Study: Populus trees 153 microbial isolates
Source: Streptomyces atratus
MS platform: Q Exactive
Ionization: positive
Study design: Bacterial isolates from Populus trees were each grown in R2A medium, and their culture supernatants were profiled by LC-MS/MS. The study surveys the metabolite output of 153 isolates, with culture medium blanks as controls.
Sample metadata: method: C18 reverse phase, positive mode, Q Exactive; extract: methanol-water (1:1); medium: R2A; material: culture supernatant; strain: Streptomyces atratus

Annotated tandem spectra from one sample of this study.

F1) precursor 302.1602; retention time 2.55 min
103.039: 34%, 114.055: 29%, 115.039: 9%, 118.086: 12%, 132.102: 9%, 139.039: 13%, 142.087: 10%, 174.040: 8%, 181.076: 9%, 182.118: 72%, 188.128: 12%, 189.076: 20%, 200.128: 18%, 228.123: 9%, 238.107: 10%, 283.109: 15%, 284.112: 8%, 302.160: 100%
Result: Tentative composition C14H24NO6+. Confidence 0.76.
Peak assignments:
  m/z 103.039 C4H7O3+
  m/z 114.055 C5H8NO2+
  m/z 115.039 C5H7O3+
  m/z 118.086 C5H12NO2+
  m/z 132.102 C6H14NO2+
  m/z 139.039 C7H7O3+
  m/z 142.087 C7H12NO2+
  m/z 174.040 C6H8NO5+
  m/z 182.118 C10H16NO2+
  m/z 188.128 C9H18NO3+
  m/z 189.076 C8H13O5+
  m/z 200.128 C10H18NO3+
  m/z 228.123 C11H18NO4+ loss of C3H6O2
  m/z 238.107 C12H16NO4+ loss of C2H8O2
  m/z 302.160 C14H24NO6+ (precursor)

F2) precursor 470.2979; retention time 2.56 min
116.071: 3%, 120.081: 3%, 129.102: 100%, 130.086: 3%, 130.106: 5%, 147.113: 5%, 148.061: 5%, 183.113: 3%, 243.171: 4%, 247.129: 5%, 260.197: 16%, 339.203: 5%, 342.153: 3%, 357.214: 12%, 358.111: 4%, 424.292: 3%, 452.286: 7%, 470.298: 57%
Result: Composition C22H40N5O6+; not identified further. Confidence 0.91.
Peak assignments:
  m/z 129.102 C6H13N2O+
  m/z 147.113 C6H15N2O2+
  m/z 148.061 C5H10NO4+
  m/z 247.129 C10H19N2O5+
  m/z 260.197 C12H26N3O3+
  m/z 339.203 C16H27N4O4+
  m/z 357.214 C16H29N4O5+
  m/z 452.286 C22H38N5O5+ loss of H2O
  m/z 470.298 C22H40N5O6+ (precursor)

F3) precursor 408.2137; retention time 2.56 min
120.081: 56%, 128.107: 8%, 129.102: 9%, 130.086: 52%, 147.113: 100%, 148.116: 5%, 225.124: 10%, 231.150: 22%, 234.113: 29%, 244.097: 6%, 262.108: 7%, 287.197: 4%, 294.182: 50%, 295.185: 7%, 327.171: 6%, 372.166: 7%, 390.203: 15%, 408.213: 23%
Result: Likely formula C20H29N3O6 ([M+H]+, ion C20H30N3O6+). Confidence 0.97.
Peak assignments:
  m/z 128.107 C7H14NO+
  m/z 129.102 C6H13N2O+
  m/z 130.086 C6H12NO2+
  m/z 147.113 C6H15N2O2+
  m/z 225.124 C11H17N2O3+
  m/z 231.150 C14H19N2O+
  m/z 234.113 C13H16NO3+
  m/z 244.097 C14H14NO3+
  m/z 262.108 C14H16NO4+
  m/z 287.197 C14H27N2O4+
  m/z 294.182 C15H24N3O3+
  m/z 327.171 C19H23N2O3+ loss of CH7NO3
  m/z 390.203 C20H28N3O5+ loss of H2O
  m/z 408.213 C20H30N3O6+ (precursor)

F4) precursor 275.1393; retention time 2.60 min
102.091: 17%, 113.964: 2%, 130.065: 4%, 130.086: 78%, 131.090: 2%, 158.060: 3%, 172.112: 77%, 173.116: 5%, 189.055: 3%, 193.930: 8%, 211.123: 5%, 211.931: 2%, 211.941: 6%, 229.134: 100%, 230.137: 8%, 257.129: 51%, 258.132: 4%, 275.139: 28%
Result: Composition C15H19N2O3+; not identified further. Confidence 1.00.
Peak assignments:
  m/z 102.091 C5H12NO+
  m/z 130.065 C9H8N+
  m/z 130.086 C6H12NO2+
  m/z 172.112 C12H14N+
  m/z 211.123 C14H15N2+ loss of CH2O2 + H2O
  m/z 229.134 C14H17N2O+ loss of CH2O2
  m/z 257.129 C15H17N2O2+ loss of H2O
  m/z 275.139 C15H19N2O3+ (precursor)

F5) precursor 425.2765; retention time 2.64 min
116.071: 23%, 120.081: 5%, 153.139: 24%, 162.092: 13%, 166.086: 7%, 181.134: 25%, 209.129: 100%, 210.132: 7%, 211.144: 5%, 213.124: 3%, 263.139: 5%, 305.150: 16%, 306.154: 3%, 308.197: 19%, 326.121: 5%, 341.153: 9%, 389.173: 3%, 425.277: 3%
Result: Likely formula C21H36N4O5 ([M+H]+, ion C21H37N4O5+). Confidence 0.92.
Peak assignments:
  m/z 116.071 C5H10NO2+
  m/z 153.139 C9H17N2+
  m/z 162.092 C10H12NO+
  m/z 166.086 C9H12NO2+
  m/z 181.134 C10H17N2O+
  m/z 209.129 C11H17N2O2+
  m/z 211.144 C11H19N2O2+
  m/z 263.139 C14H19N2O3+
  m/z 308.197 C16H26N3O3+
  m/z 425.277 C21H37N4O5+ (precursor)

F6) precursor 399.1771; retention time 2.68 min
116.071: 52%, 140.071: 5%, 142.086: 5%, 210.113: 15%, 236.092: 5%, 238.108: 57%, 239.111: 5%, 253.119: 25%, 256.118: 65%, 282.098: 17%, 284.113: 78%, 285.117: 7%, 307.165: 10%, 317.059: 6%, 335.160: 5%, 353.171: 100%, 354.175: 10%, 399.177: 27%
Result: Likely formula C18H26N2O8 ([M+H]+, ion C18H27N2O8+). Class: Carboxylic acids and derivatives. Confidence 0.91.
Peak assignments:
  m/z 116.071 C5H10NO2+
  m/z 140.071 C7H10NO2+
  m/z 142.086 C7H12NO2+
  m/z 210.113 C11H16NO3+
  m/z 236.092 C12H14NO4+
  m/z 238.108 C12H16NO4+
  m/z 253.119 C12H17N2O4+
  m/z 256.118 C12H18NO5+
  m/z 282.098 C13H16NO6+
  m/z 284.113 C13H18NO6+
  m/z 307.165 C16H23N2O4+ loss of C2H4O4
  m/z 335.160 C17H23N2O5+ loss of CH2O2 + H2O
  m/z 353.171 C17H25N2O6+ loss of CH2O2
  m/z 399.177 C18H27N2O8+ (precursor)

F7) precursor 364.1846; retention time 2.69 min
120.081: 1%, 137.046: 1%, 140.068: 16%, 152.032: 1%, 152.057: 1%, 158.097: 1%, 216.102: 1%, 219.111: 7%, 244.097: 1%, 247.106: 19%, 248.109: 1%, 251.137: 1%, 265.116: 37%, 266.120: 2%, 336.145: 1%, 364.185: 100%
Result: Likely formula C16H27N3O5 ([M+Na]+, ion C16H27N3NaO5+). Confidence 0.99.
Peak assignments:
  m/z 140.068 C5H11NNaO2+
  m/z 219.111 C10H16N2NaO2+
  m/z 247.106 C11H16N2NaO3+
  m/z 265.116 C11H18N2NaO4+ loss of C5H9NO
  m/z 364.185 C16H27N3NaO5+ (precursor)

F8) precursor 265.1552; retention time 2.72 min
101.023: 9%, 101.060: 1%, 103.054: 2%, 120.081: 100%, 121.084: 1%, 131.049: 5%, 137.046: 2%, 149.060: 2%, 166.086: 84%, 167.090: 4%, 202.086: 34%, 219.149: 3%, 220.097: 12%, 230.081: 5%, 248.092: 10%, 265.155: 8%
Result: Likely formula C14H20N2O3 ([M+H]+, ion C14H21N2O3+). Class: Carboxylic acids and derivatives. Confidence 0.98.
Candidates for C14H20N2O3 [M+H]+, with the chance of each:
  Valylphenylalanine, CC(C)C(N)C(=O)NC(Cc1ccccc1)C(=O)O: 0.14
  2-(5-aminopentanoylamino)-3-phenylpropanoic acid, NCCCCC(=O)NC(Cc1ccccc1)C(=O)O: 0.04
  none of these: 0.82
Peak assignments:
  m/z 101.023 C4H5O3+
  m/z 131.049 C9H7O+
  m/z 166.086 C9H12NO2+ loss of C5H9NO
  m/z 202.086 C12H12NO2+ loss of C2H9NO
  m/z 220.097 C12H14NO3+ loss of C2H7N
  m/z 265.155 C14H21N2O3+ (precursor)

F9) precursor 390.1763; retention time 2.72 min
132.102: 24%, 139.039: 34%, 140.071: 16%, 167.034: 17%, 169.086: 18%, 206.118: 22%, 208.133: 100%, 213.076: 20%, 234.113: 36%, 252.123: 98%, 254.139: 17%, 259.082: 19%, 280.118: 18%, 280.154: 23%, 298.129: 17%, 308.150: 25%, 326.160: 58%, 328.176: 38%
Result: Composition C17H28NO9+; not identified further. Class: Carboxylic acids and derivatives. Confidence 0.99.
Peak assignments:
  m/z 132.102 C6H14NO2+
  m/z 139.039 C7H7O3+
  m/z 140.071 C7H10NO2+
  m/z 167.034 C8H7O4+
  m/z 169.086 C9H13O3+
  m/z 206.118 C12H16NO2+
  m/z 208.133 C12H18NO2+
  m/z 213.076 C10H13O5+
  m/z 252.123 C13H18NO4+
  m/z 254.139 C13H20NO4+
  m/z 259.082 C11H15O7+
  m/z 280.118 C14H18NO5+
  m/z 280.154 C15H22NO4+
  m/z 298.129 C14H20NO6+ loss of C3H8O3
  m/z 308.150 C16H22NO5+ loss of CH6O4
  m/z 326.160 C16H24NO6+ loss of CH2O2 + H2O
  m/z 328.176 C16H26NO6+ loss of CH2O3

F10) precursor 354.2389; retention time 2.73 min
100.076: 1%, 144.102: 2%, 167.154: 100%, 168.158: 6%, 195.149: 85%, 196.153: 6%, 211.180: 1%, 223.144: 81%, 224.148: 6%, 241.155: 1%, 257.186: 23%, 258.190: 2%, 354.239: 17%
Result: Likely formula C18H31N3O4 ([M+H]+, ion C18H32N3O4+). Class: Carboxylic acids and derivatives. Confidence 0.92.
Peak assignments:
  m/z 167.154 C10H19N2+
  m/z 195.149 C11H19N2O+
  m/z 223.144 C12H19N2O2+
  m/z 257.186 C13H25N2O3+ loss of C5H7NO
  m/z 354.239 C18H32N3O4+ (precursor)

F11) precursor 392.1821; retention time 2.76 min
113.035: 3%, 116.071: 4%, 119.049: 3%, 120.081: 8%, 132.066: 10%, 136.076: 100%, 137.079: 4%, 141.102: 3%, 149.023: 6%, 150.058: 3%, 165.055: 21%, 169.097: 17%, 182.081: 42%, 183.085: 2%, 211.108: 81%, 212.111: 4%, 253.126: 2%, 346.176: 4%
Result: Likely formula C19H25N3O6 ([M+H]+, ion C19H26N3O6+). Confidence 0.78.
Peak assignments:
  m/z 132.066 C5H10NO3+
  m/z 136.076 C8H10NO+
  m/z 149.023 C8H5O3+
  m/z 165.055 C9H9O3+
  m/z 169.097 C8H13N2O2+
  m/z 182.081 C9H12NO3+
  m/z 211.108 C10H15N2O3+

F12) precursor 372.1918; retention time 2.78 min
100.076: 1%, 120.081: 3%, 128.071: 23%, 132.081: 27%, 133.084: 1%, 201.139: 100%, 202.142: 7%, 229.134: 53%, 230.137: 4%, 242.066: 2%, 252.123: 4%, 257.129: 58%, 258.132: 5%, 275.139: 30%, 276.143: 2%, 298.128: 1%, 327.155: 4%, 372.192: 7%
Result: Likely formula C20H25N3O4 ([M+H]+, ion C20H26N3O4+). Class: Carboxylic acids and derivatives. Confidence 0.98.
Peak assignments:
  m/z 128.071 C6H10NO2+
  m/z 132.081 C9H10N+
  m/z 201.139 C13H17N2+
  m/z 229.134 C14H17N2O+
  m/z 252.123 C13H18NO4+
  m/z 257.129 C15H17N2O2+
  m/z 275.139 C15H19N2O3+ loss of C5H7NO
  m/z 372.192 C20H26N3O4+ (precursor)
